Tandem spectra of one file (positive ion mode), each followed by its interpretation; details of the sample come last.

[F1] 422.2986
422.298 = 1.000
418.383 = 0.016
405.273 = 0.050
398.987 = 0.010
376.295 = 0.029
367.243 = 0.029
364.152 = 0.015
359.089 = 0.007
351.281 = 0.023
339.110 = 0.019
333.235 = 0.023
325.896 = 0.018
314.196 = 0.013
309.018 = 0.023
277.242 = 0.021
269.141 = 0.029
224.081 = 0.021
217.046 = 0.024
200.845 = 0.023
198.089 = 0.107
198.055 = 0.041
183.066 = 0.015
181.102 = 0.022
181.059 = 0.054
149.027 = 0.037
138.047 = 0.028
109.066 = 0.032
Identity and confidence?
Likely formula C21H41N3O4 ([M+Na]+, ion C21H41N3NaO4+). Likely class: Carboxylic acids and derivatives. This ion alone may not settle the call. Estimated probability 0.92. Observed at 5.8 min.
Annotated peaks: 109.066 = C7H9O+ | 181.102 = C14H13+ | 376.295 = C20H39N3NaO2+ | 405.273 = C21H38N2NaO4+ | 422.298 = C21H41N3NaO4+ (precursor)

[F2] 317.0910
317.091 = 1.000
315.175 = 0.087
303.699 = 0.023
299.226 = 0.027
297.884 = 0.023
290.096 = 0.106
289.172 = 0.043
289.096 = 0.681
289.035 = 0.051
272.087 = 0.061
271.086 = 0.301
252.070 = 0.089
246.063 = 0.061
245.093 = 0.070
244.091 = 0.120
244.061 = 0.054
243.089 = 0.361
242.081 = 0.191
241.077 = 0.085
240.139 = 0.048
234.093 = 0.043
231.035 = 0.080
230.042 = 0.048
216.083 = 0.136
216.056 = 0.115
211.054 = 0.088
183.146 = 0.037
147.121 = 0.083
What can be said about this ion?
Likely formula C19H12N2O3 ([M+H]+, ion C19H13N2O3+). Estimated probability 0.91. Observed at 5.0 min.
Annotated peaks: 234.093 = C16H12NO+ | 241.077 = C17H9N2+ | 271.086 = C18H11N2O+ | 289.096 = C18H13N2O2+ | 317.091 = C19H13N2O3+ (precursor)
Candidates for C19H12N2O3 [M+H]+, with the chance of each: 1-benzoyl-9H-pyrido[3,4-b]indole-3-carboxylic acid, O=C(O)c1cc2c([nH]c3ccccc32)c(C(=O)c2ccccc2)n1 0.16 | something else 0.84

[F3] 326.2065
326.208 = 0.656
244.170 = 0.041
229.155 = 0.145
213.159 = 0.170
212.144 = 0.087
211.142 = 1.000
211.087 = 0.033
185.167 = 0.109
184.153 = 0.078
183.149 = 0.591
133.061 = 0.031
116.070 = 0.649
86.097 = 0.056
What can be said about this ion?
Likely formula C16H27N3O4 ([M+H]+, ion C16H28N3O4+). Estimated probability 0.96. Observed at 2.1 min.
Annotated peaks: 86.097 = C5H12N+ | 116.070 = C5H10NO2+ | 183.149 = C10H19N2O+ | 211.142 = C11H19N2O2+ | 213.159 = C11H21N2O2+ | 229.155 = C11H21N2O3+ | 326.208 = C16H28N3O4+ (precursor)
Candidates for C16H27N3O4 [M+H]+, with the chance of each: Pro-Ile-Pro, CCC(C)C(NC(=O)C1CCCN1)C(=O)N1CCCC1C(=O)O 0.22 | Pro-Leu-Pro, CC(C)CC(NC(=O)C1CCCN1)C(=O)N1CCCC1C(=O)O 0.11 | Ile-Pro-Pro, CCC(C)C(N)C(=O)N1CCCC1C(=O)N1CCCC1C(=O)O 0.07 | something else 0.60

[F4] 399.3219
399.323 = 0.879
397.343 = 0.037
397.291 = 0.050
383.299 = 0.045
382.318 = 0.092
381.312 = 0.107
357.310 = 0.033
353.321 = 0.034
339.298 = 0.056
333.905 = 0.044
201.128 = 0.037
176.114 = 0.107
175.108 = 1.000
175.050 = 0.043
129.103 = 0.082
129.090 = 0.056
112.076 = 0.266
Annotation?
Likely formula C22H42N2O4 ([M+H]+, ion C22H43N2O4+). Likely class: Carboxylic acids and derivatives. Estimated probability 0.96. Observed at 6.0 min.
Annotated peaks: 112.076 = C6H10NO+ | 129.090 = C7H13O2+ | 129.103 = C6H13N2O+ | 175.108 = C7H15N2O3+ | 339.298 = C20H39N2O2+ | 381.312 = C22H41N2O3+ | 399.323 = C22H43N2O4+ (precursor)
Candidates for C22H42N2O4 [M+H]+, with the chance of each: CCCCCCCCCCCCCCC(=O)NC(CCCNC(C)=O)C(=O)O (in silico) 0.15 | CCCCCCCCCCCCCCC(=O)NCCCC(NC(C)=O)C(=O)O (in silico) 0.05 | something else 0.80

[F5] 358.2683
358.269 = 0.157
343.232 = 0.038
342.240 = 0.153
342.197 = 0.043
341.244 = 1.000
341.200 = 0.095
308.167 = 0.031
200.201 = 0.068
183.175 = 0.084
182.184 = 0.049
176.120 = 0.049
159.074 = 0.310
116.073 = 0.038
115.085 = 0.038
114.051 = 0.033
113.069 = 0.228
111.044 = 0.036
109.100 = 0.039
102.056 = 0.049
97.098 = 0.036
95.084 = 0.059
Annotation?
Likely formula C18H35N3O4 ([M+H]+, ion C18H36N3O4+). Likely class: Carboxylic acids and derivatives. Estimated probability 0.79. Observed at 4.9 min.
Annotated peaks: 95.084 = C7H11+ | 102.056 = C4H8NO2+ | 159.074 = C6H11N2O3+ | 183.175 = C12H23O+ | 200.201 = C12H26NO+ | 341.244 = C18H33N2O4+ | 342.240 = C17H32N3O4+ | 358.269 = C18H36N3O4+ (precursor)
Candidates for C18H35N3O4 [M+H]+, with the chance of each: Citrulline-C12:0, CCCCCCCCCCCC(=O)NC(CCCNC(N)=O)C(=O)O (in silico) 0.15 | something else 0.85

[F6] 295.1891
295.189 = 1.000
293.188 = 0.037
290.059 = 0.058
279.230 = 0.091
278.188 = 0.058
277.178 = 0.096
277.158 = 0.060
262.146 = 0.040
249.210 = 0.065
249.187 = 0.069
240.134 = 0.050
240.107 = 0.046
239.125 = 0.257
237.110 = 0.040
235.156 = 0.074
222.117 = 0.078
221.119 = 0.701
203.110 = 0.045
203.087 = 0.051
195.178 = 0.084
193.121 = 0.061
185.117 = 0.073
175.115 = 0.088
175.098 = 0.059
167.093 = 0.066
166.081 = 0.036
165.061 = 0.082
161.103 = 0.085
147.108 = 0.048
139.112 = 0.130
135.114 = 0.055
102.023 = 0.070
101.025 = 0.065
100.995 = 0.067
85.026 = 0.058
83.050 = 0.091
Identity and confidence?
The ion is C17H27O4+. Estimated probability 0.98. Observed at 5.1 min.
Annotated peaks: 83.050 = C5H7O+ | 85.026 = C4H5O2+ | 101.025 = C4H5O3+ | 139.112 = C9H15O+ | 185.117 = C10H17O3+ | 193.121 = C12H17O2+ | 221.119 = C13H17O3+ | 237.110 = C13H17O4+ | 239.125 = C13H19O4+ | 249.187 = C16H25O2+ | 277.178 = C17H25O3+ | 295.189 = C17H27O4+ (precursor)

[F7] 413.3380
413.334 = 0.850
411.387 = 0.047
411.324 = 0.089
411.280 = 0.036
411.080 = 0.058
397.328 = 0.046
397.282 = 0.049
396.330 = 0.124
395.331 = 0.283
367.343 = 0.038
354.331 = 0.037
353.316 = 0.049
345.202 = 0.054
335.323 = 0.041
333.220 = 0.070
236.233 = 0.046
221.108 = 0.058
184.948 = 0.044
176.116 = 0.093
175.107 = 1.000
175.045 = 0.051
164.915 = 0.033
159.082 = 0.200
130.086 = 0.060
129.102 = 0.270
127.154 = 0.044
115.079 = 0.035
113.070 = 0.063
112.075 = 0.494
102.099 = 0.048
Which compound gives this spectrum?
Likely formula C23H44N2O4 ([M+H]+, ion C23H45N2O4+). Likely class: Carboxylic acids and derivatives. Estimated probability 0.93. Observed at 6.4 min.
Annotated peaks: 112.075 = C6H10NO+ | 113.070 = C5H9N2O+ | 129.102 = C6H13N2O+ | 130.086 = C6H12NO2+ | 159.082 = C11H11O+ | 175.107 = C7H15N2O3+ | 353.316 = C21H41N2O2+ | 395.331 = C23H43N2O3+ | 413.334 = C23H45N2O4+ (precursor)
Candidates for C23H44N2O4 [M+H]+, with the chance of each: CCCCCCCCCCCCCCCC(=O)NC(CCCNC(C)=O)C(=O)O (in silico) 0.18 | CCCCCCCCCCCCCCCC(=O)NCCCC(NC(C)=O)C(=O)O 0.12 | something else 0.70

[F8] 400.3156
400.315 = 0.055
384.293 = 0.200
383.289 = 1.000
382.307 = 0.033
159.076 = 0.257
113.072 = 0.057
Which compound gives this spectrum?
Likely formula C21H41N3O4 ([M+H]+, ion C21H42N3O4+). Likely class: Carboxylic acids and derivatives. Estimated probability 0.99. Observed at 5.8 min.
Annotated peaks: 113.072 = C5H9N2O+ | 159.076 = C6H11N2O3+ | 383.289 = C21H39N2O4+ | 400.315 = C21H42N3O4+ (precursor)
Candidates for C21H41N3O4 [M+H]+, with the chance of each: Citrulline-C15:0, CCCCCCCCCCCCCCC(=O)NC(CCCNC(N)=O)C(=O)O (in silico) 0.09 | something else 0.91

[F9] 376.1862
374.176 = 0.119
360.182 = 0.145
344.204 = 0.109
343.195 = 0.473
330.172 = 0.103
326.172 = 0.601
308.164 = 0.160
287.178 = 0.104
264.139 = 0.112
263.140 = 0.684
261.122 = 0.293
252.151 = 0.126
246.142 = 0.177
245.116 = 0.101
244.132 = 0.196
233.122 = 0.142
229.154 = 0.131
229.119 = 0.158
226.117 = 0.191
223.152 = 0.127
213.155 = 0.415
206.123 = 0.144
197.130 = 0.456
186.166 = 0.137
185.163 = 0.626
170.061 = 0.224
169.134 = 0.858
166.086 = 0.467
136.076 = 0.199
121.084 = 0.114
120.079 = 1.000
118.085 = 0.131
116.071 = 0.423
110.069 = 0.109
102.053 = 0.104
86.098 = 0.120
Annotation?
Likely formula C19H25N3O5 ([M+H]+, ion C19H26N3O5+). Estimated probability 0.93. Observed at 3.1 min.
Annotated peaks: 86.098 = C5H12N+ | 102.053 = C4H8NO2+ | 110.069 = C5H8N3+ | 116.071 = C5H10NO2+ | 118.085 = C5H12NO2+ | 120.079 = C8H10N+ | 136.076 = C8H10NO+ | 166.086 = C9H12NO2+ | 169.134 = C9H17N2O+ | 170.061 = C11H8NO+ | 185.163 = C10H21N2O+ | 197.130 = C10H17N2O2+ | 226.117 = C10H16N3O3+ | 229.119 = C10H17N2O4+ | 229.154 = C11H21N2O3+ | 244.132 = C15H18NO2+ | 246.142 = C10H20N3O4+ | 252.151 = C16H18N3+ | 261.122 = C14H17N2O3+ | 263.140 = C14H19N2O3+ | 264.139 = C18H18NO+ | 287.178 = C17H23N2O2+ | 326.172 = C15H24N3O5+

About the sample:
Sample origin: Staphylococcus epidermidis
Acquired on: maXis
Study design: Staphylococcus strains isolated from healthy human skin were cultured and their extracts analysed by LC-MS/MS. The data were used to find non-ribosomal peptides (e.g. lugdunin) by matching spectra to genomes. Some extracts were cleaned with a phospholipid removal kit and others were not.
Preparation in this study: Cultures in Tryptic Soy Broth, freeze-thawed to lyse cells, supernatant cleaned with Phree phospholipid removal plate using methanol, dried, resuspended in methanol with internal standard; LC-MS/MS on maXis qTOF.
Medium: Tryptic Soy Broth
Setting: healthy human skin isolate
Extract: methanol
Material: bacterial culture supernatant extract
Title: Staphylococcus healthy skin isolates
Repository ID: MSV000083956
